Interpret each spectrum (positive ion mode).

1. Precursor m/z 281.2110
81.0705:869[C6H9+] 83.0861:296[C6H11+] 93.0704:309[C7H9+] 95.0860:887[C7H11+] 105.0702:277[C8H9+] 107.0859:444[C8H11+] 109.1015:999[C8H13+] 119.0857:286[C9H11+] 121.1014:387 123.1170:558[C9H15+] 133.1013:385 135.1169:273[C10H15+] 137.1325:249[C10H17+] 147.1169:290[C11H15+] 245.2263:259 263.2009:275[C17H27O2+] 263.2372:301 281.2116:370[C17H29O3+ (precursor)]
Level 3: related to the [M+H-2H2O]+ ion of bempedoic acid, CC(C)(CCCCCC(O)CCCCCC(C)(C)C(=O)O)C(=O)O, with -C2H4 (-28.0313 Da). That gives C17H29O3+. Treat the relationship as a lead only. RT = 10.5 min

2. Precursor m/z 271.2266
81.0705:914[C6H9+] 83.0861:722[C6H11+] 85.0654:384[C5H9O+] 95.0860:999[C7H11+] 97.1016:776[C7H13+] 99.0809:265[C6H11O+] 109.1015:803[C8H13+] 111.1171:397[C8H15+] 121.1014:351 123.1170:488[C9H15+] 133.1012:365 135.1169:417[C10H15+] 137.1325:297[C10H17+] 147.1169:392[C11H15+] 161.1325:347 217.1951:572[C16H25+] 235.2057:350[C16H27O+] 271.2292:797[C16H31O3+ (precursor)]
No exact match. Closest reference: 12-Hydroxy lauric acid, O=C(O)CCCCCCCCCCCO ([M+H]+ 217.1798), shifted by +54.0470 (+C4H6). So [M+H]+ of C16H30O3. The scaffold is a hypothesis. RT = 10.3 min

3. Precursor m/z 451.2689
81.0705:491[C6H9+] 91.0548:311[C7H7+] 93.0704:463[C7H9+] 95.0496:999[C6H7O+] 95.0860:519[C7H11+] 97.0653:318[C6H9O+] 107.0859:426[C8H11+] 109.1015:371[C8H13+] 119.0858:650[C9H11+] 121.1014:357 147.0804:610[C10H11O+] 149.0962:329 153.0911:518[C9H13O2+] 154.0944:367 193.0861:355[C11H13O3+] 379.2268:316[C25H31O3+] 397.2374:639[C25H33O4+] 415.2482:402[C25H35O5+]
The ion is C25H39O7+. RT = 10.1 min

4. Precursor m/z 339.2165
81.0704:21 95.0860:29 101.0237:25 109.1014:26 111.0443:57[C6H7O2+] 121.1014:21 149.0962:22 153.0545:94[C8H9O3+] 163.1116:22 181.0494:58[C9H9O4+] 181.1221:36 191.1066:67[C12H15O2+] 209.1171:999[C12H17O3+] 219.1015:40 237.1120:859[C13H17O4+] 283.1537:126[C15H23O5+] 293.1746:85[C17H25O4+] 339.2156:26[C19H31O5+ (precursor)]
Ion C19H31O5+, likely [M+H]+ of C19H30O5; structure open. Likely class: Carboxylic acids and derivatives. RT = 10.3 min

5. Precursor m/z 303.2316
81.0705:250[C6H9+] 93.0704:177[C7H9+] 95.0860:352[C7H11+] 107.0858:226[C8H11+] 109.1015:335[C8H13+] 111.0444:182[C6H7O2+] 119.0857:163[C9H11+] 121.1014:242 123.1169:192[C9H15+] 129.0548:193 133.1013:227 135.1169:234[C10H15+] 147.1168:235[C11H15+] 163.1118:152[C11H15O+] 275.2372:162[C19H31O+] 285.1853:191 285.2215:224[C20H29O+] 303.2321:999[C20H31O2+ (precursor)]
The ion is C20H31O2+. RT = 10.4 min

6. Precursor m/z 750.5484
86.0970:956[C5H12N+] 154.1590:195[C10H20N+] 157.1336:180[C8H17N2O+] 185.1286:410[C9H17N2O2+] 199.1805:679[C11H23N2O+] 225.1962:198[C13H25N2O+] 227.1753:999[C12H23N2O2+] 253.1910:397[C14H25N2O2+] 267.2429:362[C16H31N2O+] 295.2379:366[C17H31N2O2+] 298.2123:619[C15H28N3O3+] 340.2593:344[C18H34N3O3+] 366.2751:268[C20H36N3O3+] 383.3015:184[C20H39N4O3+] 411.2968:403[C21H39N4O4+] 479.3594:209[C26H47N4O4+] 524.3807:293[C27H50N5O5+] 637.4649:358[C33H61N6O6+]
Ion C39H72N7O7+, likely [M+H]+ of C39H71N7O7; structure open. Likely class: Carboxylic acids and derivatives. RT = 10.2 min.
Candidates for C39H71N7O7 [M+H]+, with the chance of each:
- 0.13 CC(C)CC1NC(=O)C(C)NC(=O)C(CC(C)C)NC(=O)C(CC(C)C)NC(=O)C(CC(C)C)NC(=O)C(CC(C)C)NC(=O)C(CC(C)C)NC1=O (in silico)
- 0.87 something else

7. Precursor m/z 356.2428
81.0705:306[C6H9+] 95.0860:410[C7H11+] 107.0859:301[C8H11+] 109.1016:351[C8H13+] 121.1014:282 123.1171:235[C9H15+] 149.0962:444 191.1066:276[C12H15O2+] 201.1639:242 229.1588:592[C16H21O+] 247.1693:433[C16H23O2+] 257.1533:285[C17H21O2+] 275.1641:999[C17H23O3+] 293.1750:610[C17H25O4+] 293.2114:888[C18H29O3+] 303.2316:259 321.2422:476 339.2174:388[C19H31O5+]
The ion is C19H34NO5+. RT = 10.2 min

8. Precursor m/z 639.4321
86.0970:200[C5H12N+] 100.1126:999[C6H14N+] 140.1435:25 146.1177:45[C7H16NO2+] 154.1227:23 172.1333:45[C9H18NO2+] 200.1648:26 214.1438:26 228.1595:166[C12H22NO3+] 285.2173:126[C15H29N2O3+] 299.2329:263[C16H31N2O3+] 327.2280:292[C17H31N2O4+] 395.2536:27 440.3116:54[C23H42N3O5+] 458.3222:80[C23H44N3O6+] 611.4380:396[C32H59N4O7+] 639.4343:120[C33H59N4O8+ (precursor)]
Ion C33H59N4O8+, likely [M+H]+ of C33H58N4O8; structure open. RT = 10.9 min.
Candidates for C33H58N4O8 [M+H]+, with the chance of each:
- 0.30 Sporidesmolide-I, CC(C)CC1N=C(O)C(C(C)C)N=C(O)C(C(C)C)OC(=O)C(CC(C)C)N(C)C(=O)C(C(C)C)N=C(O)C(C(C)C)OC1=O
- 0.15 CC(C)CC1NC(=O)C(C(C)C)NC(=O)CC(C)COC(=O)C(CC(C)C)N(C)C(=O)C(C(C)C)NC(=O)C(C(C)C)OC1=O
- 0.55 something else

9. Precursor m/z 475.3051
91.0547:520[C7H7+] 105.0703:283[C8H9+] 107.0495:339[C7H7O+] 119.0858:999[C9H11+] 121.1014:259 129.0701:251[C10H9+] 131.0856:366[C10H11+] 147.0805:986[C10H11O+] 147.1168:290[C11H15+] 149.0962:380 165.0910:320[C10H13O2+] 171.1168:420[C13H15+] 175.0754:294[C11H11O2+] 189.1274:305[C13H17O+] 193.0860:374[C11H13O3+] 299.1640:304[C19H23O3+] 379.2269:477[C25H31O3+] 397.2370:638[C25H33O4+]
The ion is C28H43O6+. RT = 10.9 min

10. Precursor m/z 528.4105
81.0705:116[C6H9+] 85.1018:222[C6H13+] 87.0447:74[C4H7O2+] 89.0603:999[C4H9O2+] 93.0704:95[C7H9+] 95.0860:140[C7H11+] 105.0703:132[C8H9+] 107.0860:97[C8H11+] 109.0651:108[C7H9O+] 109.1015:109[C8H13+] 119.0858:82[C9H11+] 121.1015:81 123.0808:89 133.0861:519 177.1125:172[C8H17O4+] 397.2376:90 415.2472:89 511.3851:102[C26H55O9+]
Ion C26H58NO9+, likely [M+NH4]+ of C26H54O9; structure open. Likely class: Organooxygen compounds. RT = 10.3 min.
Candidates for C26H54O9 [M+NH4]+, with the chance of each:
- 0.46 CCCCCCCCCCOCCOCCOCCOCCOCCOCCOCCOCCO
- 0.05 CC(C)CCCCCCCOCCOCCOCCOCCOCCOCCOCCOCCO
- 0.49 something else

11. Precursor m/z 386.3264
81.0705:110[C6H9+] 83.0861:243[C6H11+] 95.0860:145[C7H11+] 97.1017:252[C7H13+] 102.0554:125[C4H8NO2+] 104.0711:999[C4H10NO2+] 107.0862:61[C8H11+] 109.1015:124[C8H13+] 111.1173:120[C8H15+] 121.1013:72 123.1172:77[C9H15+] 125.1327:50[C9H17+] 135.1170:57[C10H15+] 137.1324:40[C10H17+] 149.1327:52[C11H17+] 163.1484:49[C12H19+] 265.2525:101[C18H33O+] 368.3161:138[C22H42NO3+]
The ion is C22H44NO4+. RT = 10.8 min

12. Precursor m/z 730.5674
81.0704:23 95.0860:34 97.1018:31 101.0964:73[C6H13O+] 109.1018:29 115.0758:36 115.1121:426[C7H15O+] 117.0914:379[C6H13O2+] 123.0811:21 173.1538:999[C10H21O2+] 175.1333:45[C9H19O3+] 231.1960:75[C13H27O3+] 233.1744:29 447.3455:26 730.5636:23[C37H80NO12+ (precursor)]
Ion C37H80NO12+, likely [M+NH4]+ of C37H76O12; structure open. RT = 11.0 min.
Candidates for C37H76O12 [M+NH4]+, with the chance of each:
- 0.38 CCCCOCC(C)OCC(C)OCC(C)OCC(C)OCC(C)OCC(C)OCC(C)OCC(C)OCC(C)OCC(C)OCC(C)O
- 0.13 CCCCOC(C)COC(C)COC(C)COC(C)COC(C)COC(C)COC(C)COC(C)COC(C)COC(C)COC(C)CO
- 0.03 CCCCOCCCOCCCOCCCOCCCOCCCOCCCOCCCOCCCOCCCOCCCOCCCO
- 0.46 something else

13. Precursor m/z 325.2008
81.0705:321[C6H9+] 85.0654:352[C5H9O+] 95.0496:424[C6H7O+] 95.0860:458[C7H11+] 107.0859:271[C8H11+] 109.1015:405[C8H13+] 121.1014:273 123.0443:453[C7H7O2+] 123.1170:293[C9H15+] 127.0755:901[C7H11O2+] 179.1067:533[C11H15O2+] 181.1223:363[C11H17O2+] 223.0751:255 229.1587:355[C16H21O+] 247.1691:401[C16H23O2+] 257.1535:383[C17H21O2+] 275.1642:819[C17H23O3+] 307.1915:999[C18H27O4+]
The ion is C18H29O5+. RT = 10.3 min

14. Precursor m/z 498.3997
81.0705:67[C6H9+] 89.0603:49[C4H9O2+] 93.0704:38 95.0861:65[C7H11+] 97.1016:47[C7H13+] 101.0966:79[C6H13O+] 107.0859:61[C8H11+] 109.1015:57[C8H13+] 115.1121:441[C7H15O+] 117.0913:377[C6H13O2+] 121.1013:42 123.0807:44 133.1012:36 135.1168:36 173.1537:999[C10H21O2+] 175.1329:65[C9H19O3+] 231.1956:78[C13H27O3+] 481.3741:63[C25H53O8+]
Ion C25H56NO8+, likely [M+NH4]+ of C25H52O8; structure open. RT = 10.3 min.
Candidates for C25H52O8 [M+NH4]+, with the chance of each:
- 0.30 CCCCOCC(C)OCC(C)OCC(C)OCC(C)OCC(C)OCC(C)OCC(C)O
- 0.05 CC(C)COC(C)COC(C)COC(C)COC(C)COC(C)COC(C)COC(C)CO
- 0.04 CCCCOC(C)COC(C)COC(C)COC(C)COC(C)COC(C)COC(C)CO
- 0.61 something else

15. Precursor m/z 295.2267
81.0705:793[C6H9+] 83.0861:363[C6H11+] 93.0704:441[C7H9+] 95.0860:999[C7H11+] 107.0859:483[C8H11+] 109.1015:817[C8H13+] 119.0858:393[C9H11+] 121.1014:526 123.1171:593[C9H15+] 133.1013:358 135.1168:344[C10H15+] 147.1169:304[C11H15+] 149.1326:308[C11H17+] 161.1325:293[C12H17+] 249.2212:322[C17H29O+] 259.2056:338[C18H27O+] 277.2160:938[C18H29O2+] 295.2265:795[C18H31O3+ (precursor)]
The ion is C18H31O3+. RT = 10.2 min

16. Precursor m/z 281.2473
81.0705:545[C6H9+] 83.0861:130[C6H11+] 93.0704:159[C7H9+] 95.0860:496[C7H11+] 105.0703:200[C8H9+] 107.0859:417[C8H11+] 109.1015:999[C8H13+] 119.0858:136[C9H11+] 121.1014:177 123.1170:432[C9H15+] 125.0963:163[C8H13O+] 133.1013:199 137.1325:138[C10H17+] 147.1169:137[C11H15+] 221.1899:143[C15H25O+] 245.2264:167[C18H29+] 249.1848:478 263.2367:192[C18H31O+]
The ion is C18H33O2+. RT = 10.4 min

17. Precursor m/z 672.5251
81.0704:43[C6H9+] 89.0601:58[C4H9O2+] 95.0861:72[C7H11+] 97.0653:36 97.1018:39 101.0966:103[C6H13O+] 105.0703:65[C8H9+] 109.0653:35 109.1017:45[C8H13+] 115.0756:49[C6H11O2+] 115.1120:528[C7H15O+] 117.0913:423[C6H13O2+] 121.1016:39 159.1382:47[C9H19O2+] 173.1537:999[C10H21O2+] 175.1333:76[C9H19O3+] 231.1955:85[C13H27O3+] 233.1756:46[C12H25O4+]
Ion C34H74NO11+, likely [M+NH4]+ of C34H70O11; structure open. RT = 10.9 min.
Candidates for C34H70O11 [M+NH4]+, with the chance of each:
- 0.15 CCCCOC(C)COC(C)COC(C)COC(C)COC(C)COC(C)COC(C)COC(C)COC(C)COC(C)CO
- 0.12 CCCCOCC(C)OCC(C)OCC(C)OCC(C)OCC(C)OCC(C)OCC(C)OCC(C)OCC(C)OCC(C)O (in silico)
- 0.73 something else

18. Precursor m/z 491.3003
79.0548:210[C6H7+] 81.0705:259[C6H9+] 91.0547:218[C7H7+] 95.0497:273[C6H7O+] 95.0860:206[C7H11+] 104.1074:373 105.0703:999[C8H9+] 121.0651:258[C8H9O+] 121.1014:261 135.1169:250[C10H15+] 145.1011:213[C11H13+] 163.1117:413[C11H15O+] 169.0861:237[C9H13O3+] 203.1430:232[C14H19O+] 231.1381:231[C15H19O2+] 395.2221:360[C25H31O4+] 413.2321:374[C25H33O5+] 431.2423:273[C25H35O6+]
The ion is C28H43O7+. RT = 10.8 min

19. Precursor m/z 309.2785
81.0705:759[C6H9+] 83.0861:999[C6H11+] 95.0860:955[C7H11+] 97.1016:882[C7H13+] 107.0859:370[C8H11+] 109.1015:876[C8H13+] 111.1171:572[C8H15+] 121.1014:373 123.1170:712[C9H15+] 135.1169:296[C10H15+] 137.1325:368[C10H17+] 147.1169:385[C11H15+] 149.1325:252[C11H17+] 161.1325:391[C12H17+] 175.1481:259 249.2575:273[C18H33+] 273.2574:409[C20H33+] 291.2677:251
The ion is C20H37O2+. RT = 10.5 min

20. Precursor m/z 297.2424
81.0705:188[C6H9+] 83.0861:94[C6H11+] 93.0704:94[C7H9+] 95.0860:316[C7H11+] 107.0859:171[C8H11+] 109.1015:999[C8H13+] 111.0808:87[C7H11O+] 121.1014:174 123.1170:174[C9H15+] 135.1169:124[C10H15+] 137.0962:271 139.1118:109[C9H15O+] 149.1326:225[C11H17+] 151.1118:84[C10H15O+] 203.1795:96[C15H23+] 233.2264:99[C17H29+] 261.2214:121[C18H29O+] 279.2318:554[C18H31O2+]
The ion is C18H33O3+. RT = 10.2 min

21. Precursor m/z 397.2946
81.0706:316[C6H9+] 85.1018:223[C6H13+] 89.0603:477 93.0704:249[C7H9+] 95.0861:422[C7H11+] 105.0704:143[C8H9+] 107.0860:215[C8H11+] 109.1016:647[C8H13+] 119.0858:169[C9H11+] 121.0651:999[C8H9O+] 121.1015:220 123.1169:184[C9H15+] 133.0861:252 133.1012:158 135.1167:161[C10H15+] 165.0912:507[C10H13O2+] 271.1540:497[C14H23O5+] 397.2898:321
Ion C23H41O5+, likely [M+H]+ of C23H40O5; structure open. RT = 10.7 min.
Candidates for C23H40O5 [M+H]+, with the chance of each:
- 0.22 nonoxynol 4, CCCCCCCCCc1ccc(OCCOCCOCCOCCO)cc1
- 0.78 something else

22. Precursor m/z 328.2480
81.0705:27 95.0860:47[C7H11+] 109.1015:92[C8H13+] 125.0963:21 135.0805:23 137.0962:37 139.0754:61[C8H11O2+] 149.1326:59[C11H17+] 151.1481:62[C11H19+] 167.1430:40 175.1481:22 191.1430:22 193.1588:37 195.1380:999[C12H19O2+] 237.1485:24 255.1590:621[C14H23O4+] 293.2476:23 311.2216:218[C18H31O4+]
The ion is C18H34NO4+. RT = 10.5 min

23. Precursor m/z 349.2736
81.0705:71[C6H9+] 95.0860:83[C7H11+] 107.0859:70[C8H11+] 109.1016:66[C8H13+] 119.0858:62[C9H11+] 121.1015:62 123.0807:185 133.1013:63 135.1169:94[C10H15+] 147.1168:109[C11H15+] 149.0962:76 151.1118:61[C10H15O+] 161.1324:83[C12H17+] 163.1117:155[C11H15O+] 175.1481:65[C13H19+] 275.2007:55[C18H27O2+] 303.2680:173[C21H35O+] 331.2630:999[C22H35O2+]
The ion is C22H37O3+. RT = 10.8 min.
Candidates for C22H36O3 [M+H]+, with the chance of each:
- 0.06 CC=Cc1oc(CCCCCCCCCCCCC(=O)O)c(C)c1C (in silico)
- 0.06 CCCC=Cc1oc(CCCCCCCCCCC(=O)O)c(C)c1C
- 0.88 something else

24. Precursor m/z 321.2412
81.0705:94[C6H9+] 85.0654:54 93.0704:68[C7H9+] 95.0860:120[C7H11+] 105.0702:55[C8H9+] 107.0859:104[C8H11+] 109.1015:124[C8H13+] 119.0858:70[C9H11+] 121.1014:107 123.1170:76[C9H15+] 133.1012:71 135.1169:81[C10H15+] 147.1169:62[C11H15+] 175.1480:73[C13H19+] 275.2363:72 303.1949:56 303.2311:294 321.2395:999[C20H33O3+ (precursor)]
Neutral formula C20H32O3 ([M+H]+); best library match 6-Oxocativic acid, SMILES CC1=CC(=O)C2C(C)(C)CCCC2(C)C1CCC(C)CC(=O)O. Ambiguous: CC1=C(CCC(C)CC(=O)O)C2(C)CCCC(C)(C)C2C(=O)C1 fits too. RT = 10.5 min

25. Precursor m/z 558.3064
81.0705:90[C6H9+] 93.0704:70[C7H9+] 95.0496:79[C6H7O+] 95.0860:117[C7H11+] 105.0702:999[C8H9+] 107.0859:103[C8H11+] 109.0650:59[C7H9O+] 109.1014:130[C8H13+] 111.0808:59[C7H11O+] 119.0494:99[C8H7O+] 119.0856:55[C9H11+] 121.1013:91 123.0807:74 123.1172:59[C9H15+] 133.1013:58 135.1170:57[C10H15+] 149.0961:56 173.1537:54[C10H21O2+]
C31H44NO8+ fits the precursor and fragments; [M+NH4]+ of C31H40O8. Structure not assigned. RT = 10.5 min

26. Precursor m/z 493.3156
79.0548:166[C6H7+] 81.0705:198[C6H9+] 91.0547:190[C7H7+] 95.0496:167[C6H7O+] 105.0703:999[C8H9+] 109.0652:158[C7H9O+] 119.0858:223[C9H11+] 123.0806:183 145.1013:176[C11H13+] 147.0804:254[C10H11O+] 147.1169:175[C11H15+] 151.0753:188[C9H11O2+] 165.0910:162[C10H13O2+] 169.0863:238[C9H13O3+] 185.1325:160[C14H17+] 379.2267:268[C25H31O3+] 397.2369:428[C25H33O4+] 415.2476:317[C25H35O5+]
The ion is C28H45O7+. RT = 10.9 min

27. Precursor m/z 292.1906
81.0704:12 93.0578:30 95.0497:60[C6H7O+] 95.0862:15 106.0657:9 108.0814:28[C7H10N+] 109.1015:10 124.1121:10 136.0536:25 136.0758:373[C8H10NO+] 162.0551:65[C9H8NO2+] 180.0656:451[C9H10NO3+] 274.2259:13 292.1908:999[C17H26NO3+ (precursor)]
Ion C17H26NO3+, likely [M+H]+ of C17H25NO3; structure open. RT = 10.6 min.
Candidates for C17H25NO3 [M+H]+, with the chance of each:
- 0.14 octyl 4-acetamidobenzoate, CCCCCCCCOC(=O)c1ccc(NC(C)=O)cc1 (in silico)
- 0.05 CCCCCCCCOC(=O)c1ccc(N(C)C=O)cc1 (in silico)
- 0.81 something else

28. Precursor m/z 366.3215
85.1018:172[C6H13+] 89.0603:999 97.1017:30 107.0707:58[C4H11O3+] 133.0861:460 151.0966:74[C6H15O4+] 159.0807:32 177.1123:96 195.1228:425[C8H19O5+] 201.0912:52 243.2319:39 331.2270:37 349.2951:381[C19H41O5+]
Ion C19H44NO5+, likely [M+NH4]+ of C19H40O5; structure open. RT = 10.6 min.
Candidates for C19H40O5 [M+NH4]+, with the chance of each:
- 0.49 2-[2-[2-(2-undecoxyethoxy)ethoxy]ethoxy]ethanol, CCCCCCCCCCCOCCOCCOCCOCCO
- 0.51 something else

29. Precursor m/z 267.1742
81.0705:232[C6H9+] 83.0861:146[C6H11+] 93.0704:41[C7H9+] 95.0860:293[C7H11+] 97.1017:120[C7H13+] 107.0860:48[C8H11+] 109.1016:251[C8H13+] 111.1173:71[C8H15+] 121.1014:46 123.1171:189[C9H15+] 135.1169:41[C10H15+] 137.1327:57[C10H17+] 183.1171:35 211.1118:999[C15H15O+] 225.1275:176[C16H17O+] 231.2105:35 249.1853:39 267.1743:850[C19H23O+ (precursor)]
The ion is C19H23O+. RT = 10.7 min

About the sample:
Organism listed for the study: Lingulodinium
Mass spectrometer: Q Exactive
Method: positive mode
Setting: coastal pier, red tide bloom
Material: sea spray aerosol (PPL extracted)
Data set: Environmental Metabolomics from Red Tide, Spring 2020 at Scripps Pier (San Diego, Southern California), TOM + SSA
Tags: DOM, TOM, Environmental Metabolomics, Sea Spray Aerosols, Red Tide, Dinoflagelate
